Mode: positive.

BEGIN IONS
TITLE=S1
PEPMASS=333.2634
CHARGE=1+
67.054 36 C5H7+
69.070 15 C5H9+
81.070 49 C6H9+
83.086 12 C6H11+
85.101 24 C6H13+
93.070 10 C7H9+
95.085 53 C7H11+
105.033 16 C7H5O+
107.086 12 C8H11+
109.101 24 C8H13+
113.096 23 C7H13O+
123.117 23 C9H15+
128.954 21
135.117 12 C10H15+
137.133 15 C10H17+
149.132 14 C11H17+
195.138 10
243.210 11 C18H27+ (loss of H10O5)
261.221 17 C18H29O+ (loss of H8O4)
279.232 100 C18H31O2+ (loss of 3 H2O)
280.235 22
297.243 11 C18H33O3+ (loss of 2 H2O)
END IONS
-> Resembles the [M+H]+ spectrum of FA 18:1;O2 (m/z 315.2530); the precursor differs by +H2O. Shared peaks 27, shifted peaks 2. That gives C18H37O5+. The link is tentative. Retention time: 239 s.

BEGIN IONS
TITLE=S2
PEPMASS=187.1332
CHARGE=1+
55.055 8 C4H7+
59.050 11 C3H7O+
67.055 13 C5H7+
71.049 14 C4H7O+
81.070 51 C6H9+
83.086 20 C6H11+
93.070 26 C7H9+ (loss of C3H10O3)
95.086 10 C7H11+ (loss of C3H8O3)
109.101 12 C8H13+ (loss of C2H6O3)
111.081 12 C7H11O+ (loss of C3H8O2)
116.952 8
119.975 12
123.081 9 C8H11O+ (loss of C2H8O2)
123.117 100 C9H15+ (loss of CH2O2 + H2O)
123.946 9
124.120 9
125.096 11 C8H13O+ (loss of C2H6O2)
128.951 7
133.101 35 C10H13+ (loss of 3 H2O)
146.030 9
163.940 17
187.133 14 C10H19O3+ (precursor)
END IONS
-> Ion C10H19O3+, likely [M+H]+ of C10H18O3; structure open. Retention time: 206 s.

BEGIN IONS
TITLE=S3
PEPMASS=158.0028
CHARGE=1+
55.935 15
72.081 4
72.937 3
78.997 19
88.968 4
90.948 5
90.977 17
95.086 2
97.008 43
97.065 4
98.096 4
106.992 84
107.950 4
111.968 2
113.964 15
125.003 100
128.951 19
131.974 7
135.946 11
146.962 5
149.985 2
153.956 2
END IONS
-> No confident match or formula. Retention time: 220 s.

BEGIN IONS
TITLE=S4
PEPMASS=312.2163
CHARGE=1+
67.055 29 C5H7+
69.070 12 C5H9+
74.097 29 C4H12N+
81.070 34 C6H9+
83.086 13 C6H11+
93.070 17 C7H9+
95.086 33 C7H11+
96.081 20 C6H10N+
97.065 16 C6H9O+
98.096 55 C6H12N+
107.086 17 C8H11+
109.101 35 C8H13+
111.081 13 C7H11O+
121.102 17 C9H13+
122.097 18 C8H12N+
123.081 37 C8H11O+
125.097 12 C8H13O+
140.107 100 C8H14NO+
141.110 13
149.133 13 C11H17+
277.216 21
312.217 81 C17H30NO4+ (precursor)
END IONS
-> Formula only (level 4): ion C17H30NO4+; adduct uncertain. Retention time: 234 s.

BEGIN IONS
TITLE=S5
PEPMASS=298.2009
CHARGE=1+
67.055 8 C5H7+
71.049 8 C4H7O+
81.070 11 C6H9+
87.044 8 C4H7O2+
89.060 11
95.049 8 C6H7O+
95.086 9 C7H11+
99.044 10 C5H7O2+
99.081 12 C6H11O+
107.049 12 C7H7O+
109.065 28 C7H9O+
111.081 12 C7H11O+
123.080 9 C8H11O+
127.075 11 C7H11O2+
133.065 24 C9H9O+
134.068 10
140.107 9
154.122 8 C9H16NO+
172.133 17 C9H18NO2+
263.164 7 C16H23O3+ (loss of H2O + NH3)
280.190 8 C16H26NO3+ (loss of H2O)
298.201 100 C16H28NO4+ (precursor)
END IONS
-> Ion formula C16H28NO4+; adduct and structure open. Retention time: 214 s.

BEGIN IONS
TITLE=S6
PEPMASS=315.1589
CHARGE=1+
71.049 8
90.977 4
95.085 4
99.044 18
107.049 100 C7H7O+
108.053 9
121.065 4 C8H9O+
123.081 3
125.060 3
127.112 4
133.065 65 C9H9O+
134.068 6
135.080 3 C9H11O+
145.166 3
149.060 8
165.092 3
177.091 3
191.107 4
206.903 3
263.164 5
281.175 8
299.150 4
END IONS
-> [M+H]+ of C19H22O4. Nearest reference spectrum Platyphyllonol, C(CC(=O)CC(O)CCc1ccc(O)cc1)c1ccc(O)cc1; the fit is partial, so an isomer is as likely. (Phenylpropanoids and polyketides / Diarylheptanoids). Retention time: 212 s.

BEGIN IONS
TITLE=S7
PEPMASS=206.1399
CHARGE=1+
73.065 34
95.060 39 C5H7N2+
97.076 25 C5H9N2+
109.076 20 C6H9N2+ (loss of C4H7N3)
110.071 19 C5H8N3+ (loss of C5H8N2)
111.092 16 C6H11N2+ (loss of C4H5N3)
112.087 23 C5H10N3+ (loss of C5H6N2)
115.964 22
122.071 15 C6H8N3+ (loss of C4H8N2)
123.092 20 C7H11N2+ (loss of C3H5N3)
124.087 24 C6H10N3+ (loss of C4H6N2)
137.082 100 C6H9N4+ (loss of C4H7N)
148.087 29 C8H10N3+ (loss of C2H6N2)
161.082 23 C8H9N4+ (loss of C2H7N)
163.098 15 C8H11N4+ (loss of C2H5N)
164.093 22 C7H10N5+ (loss of C3H6)
164.118 21 C9H14N3+ (loss of CH2N2)
165.077 25
165.113 45 C8H13N4+ (loss of C2H3N)
179.093 38
189.114 25 C10H13N4+ (loss of NH3)
206.140 43 C10H16N5+ (precursor)
END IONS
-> Best ion formula, uncertain: C10H16N5+. Retention time: 485 s.

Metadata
Organism or sample type: Homo sapiens
Acquired on: Q Exactive
Method: positive mode, Q Exactive
Clinical group: schizophrenia
Material: stool
Study: Schizophrenia and aging study
